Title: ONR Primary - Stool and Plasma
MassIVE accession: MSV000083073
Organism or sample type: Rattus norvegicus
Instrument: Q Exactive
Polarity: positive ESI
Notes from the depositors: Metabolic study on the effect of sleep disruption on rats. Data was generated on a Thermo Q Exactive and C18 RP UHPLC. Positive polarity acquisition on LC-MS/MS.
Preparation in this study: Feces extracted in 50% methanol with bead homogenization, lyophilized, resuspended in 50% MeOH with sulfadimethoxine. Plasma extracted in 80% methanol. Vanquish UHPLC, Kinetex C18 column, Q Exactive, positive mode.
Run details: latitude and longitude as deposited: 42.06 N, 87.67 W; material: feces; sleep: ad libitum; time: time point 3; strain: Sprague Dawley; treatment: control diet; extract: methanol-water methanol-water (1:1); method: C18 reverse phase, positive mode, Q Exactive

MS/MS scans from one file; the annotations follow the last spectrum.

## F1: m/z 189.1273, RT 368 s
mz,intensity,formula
76.0145,5,
81.0708,12,C6H9+
91.0545,6,C7H7+
95.0858,16,C7H11+
107.0856,13,C8H11+
119.0857,18,C9H11+
133.1012,17,C10H13+
147.1169,14,C11H15+
161.1323,7,C12H17+
174.1043,20,C12H14O+•
189.1273,100,C13H17O+ precursor
## F2: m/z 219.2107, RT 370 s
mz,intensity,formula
67.0549,17,C5H7+
69.0706,17,C5H9+
79.0548,21,C6H7+
81.0705,33,C6H9+
93.0703,38,C7H9+
95.0861,40,C7H11+
107.0858,44,C8H11+
109.1015,22,C8H13+
121.1013,57,C9H13+
123.1172,21,C9H15+
135.1167,55,C10H15+
149.1326,53,C11H17+
163.1479,29,C12H19+
219.2104,100,C16H27+ precursor
## F3: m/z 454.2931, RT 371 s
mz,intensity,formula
57.0707,15,C4H9+
62.0608,27,C2H8NO+
71.0862,11,C5H11+
81.0703,11,C6H9+
95.0859,10,C7H11+
98.9845,13,H4O4P+
121.1011,12,C9H13+
147.1169,10,C11H15+
155.0103,37,C3H8O5P+
161.1331,10,C12H17+
282.2776,10,
313.2734,100,C19H37O3+
314.2791,10,
454.2974,9,C21H45NO7P+ precursor
## F4: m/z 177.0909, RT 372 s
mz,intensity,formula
51.9214,5,
91.0549,12,C7H7+
93.0702,12,C7H9+
107.0860,11,C8H11+
119.0495,25,C8H7O+
121.0650,8,C8H9O+
121.1012,22,C9H13+
149.0961,16,C10H13O+
159.0805,11,C11H11O+
172.9522,15,
177.0906,100,C11H13O2+ precursor
## F5: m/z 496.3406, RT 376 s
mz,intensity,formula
57.0707,3,
60.0817,5,C3H10N+
86.0971,14,C5H12N+
104.1073,76,C5H14NO+
125.0000,6,C2H6O4P+
184.0733,100,C5H15NO4P+
478.3248,5,
496.3431,13,C24H51NO7P+ precursor
## F6: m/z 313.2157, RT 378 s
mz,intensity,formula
57.0707,6,C4H9+
71.0861,7,C5H11+
81.0704,7,C6H9+
83.0861,8,C6H11+
107.0871,5,
109.1015,5,C8H13+
110.1344,4,
119.0858,16,C9H11+
133.1012,100,C10H13+
149.1328,5,C11H17+
157.1011,8,C12H13+
171.1170,11,C13H15+
199.1475,7,C15H19+
313.2163,19,C21H29O2+ precursor
## F7: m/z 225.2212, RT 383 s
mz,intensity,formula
57.0707,8,C4H9+
67.0549,9,C5H7+
69.0707,17,C5H9+
71.0862,100,C5H11+
81.0705,19,C6H9+
83.0860,12,C6H11+
87.0810,7,C5H11O+
95.0860,20,C7H11+
99.0808,82,C6H11O+
109.1014,16,C8H13+
123.1170,13,C9H15+
127.1117,7,C8H15O+
207.2108,7,C15H27+
225.2208,11,C15H29O+ precursor
## F8: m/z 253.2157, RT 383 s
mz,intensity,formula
67.0550,35,C5H7+
69.0704,48,C5H9+
71.0862,100,C5H11+
79.0548,21,C6H7+
81.0704,52,C6H9+
83.0862,36,C6H11+
93.0704,29,C7H9+
95.0859,50,C7H11+
97.1018,19,C7H13+
99.0808,92,C6H11O+
109.1014,25,C8H13+
121.1011,45,C9H13+
217.1946,18,C16H25+
253.2159,26,C16H29O2+ precursor
## F9: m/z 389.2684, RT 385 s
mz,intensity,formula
69.0706,8,C5H9+
81.0704,7,C6H9+
95.0859,7,C7H11+
149.0960,12,C10H13O+
165.0909,100,C10H13O2+
177.0912,10,C11H13O2+
191.1066,8,C12H15O2+
199.1116,7,C14H15O+
203.1069,13,C13H15O2+
205.1218,15,C13H17O2+
231.1376,7,C15H19O2+
343.2634,6,C23H35O2+
371.2578,15,C24H35O3+
389.2701,9,C24H37O4+ precursor
## F10: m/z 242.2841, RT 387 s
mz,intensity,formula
57.0707,37,C4H9+
71.0861,29,C5H11+
81.0708,7,
85.1017,12,C6H13+
109.1007,6,
152.8282,6,
184.9373,7,
242.2840,100,C16H36N+ precursor
## F11: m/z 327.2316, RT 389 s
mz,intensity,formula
81.0705,78,C6H9+
83.0860,15,C6H11+
95.0858,39,C7H11+
109.1015,18,C8H13+
137.0598,36,C8H9O2+
163.0754,30,C10H11O2+
175.0756,15,C11H11O2+
177.0909,100,C11H13O2+
189.0911,32,C12H13O2+
191.1062,34,C12H15O2+
203.1065,17,C13H15O2+
217.1226,21,C14H17O2+
231.1391,10,C15H19O2+
327.2285,33,C22H31O2+ precursor
## F12: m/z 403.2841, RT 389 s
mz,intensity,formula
50.9764,4,
81.0706,12,C6H9+
95.9131,5,
121.1015,7,C9H13+
135.0804,7,C9H11O+
135.1174,6,C10H15+
151.0754,100,C9H11O2+
165.0907,8,C10H13O2+
177.0907,16,C11H13O2+
191.1064,48,C12H15O2+
205.1223,17,C13H17O2+
388.2620,5,

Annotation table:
F1 (189.1273): Composition C13H17O+; not identified further.
F2 (219.2107): Composition C16H27+; not identified further.
F3 (454.2931): Level 3: LPE 16:0 | C21H44NO7P | [M+H]+. The spectrum gives chain length, not branching or attachment site.
F4 (177.0909): Composition C11H13O2+; not identified further.
F5 (496.3406): LPC 16:0, C24H50NO7P, [M+H]+; lysophosphatidylcholine by its class-specific fragments. The spectrum gives chain length, not branching or attachment site.
F6 (313.2157): Composition C21H29O2+; not identified further. (p = 1.00).
Chance of each structure for C21H28O2 [M+H]+: 12% CC(=O)OC1CCC2C3CCc4cc(C)ccc4C3CCC12C; 8% CC(=O)OC1CCC2C3CCc4c(C)cccc4C3CCC12C; 80% other
F7 (225.2212): Composition C15H29O+; not identified further.
F8 (253.2157): Composition C16H29O2+; not identified further. Likely class: Fatty Acyls. (p = 1.00).
Chance of each structure for C16H30O3 [M+H-H2O]+: 30% 11-Oxohexadecanoic acid, CCCCCC(=O)CCCCCCCCCC(=O)O; 70% other
F9 (389.2684): Composition C24H37O4+; not identified further. Likely class: Prenol lipids.
F10 (242.2841): Composition C16H36N+; not identified further. Likely class: Organonitrogen compounds.
F11 (327.2316): Composition C22H31O2+; not identified further. (p = 0.99)
F12 (403.2841): Composition C25H39O4+; not identified further.
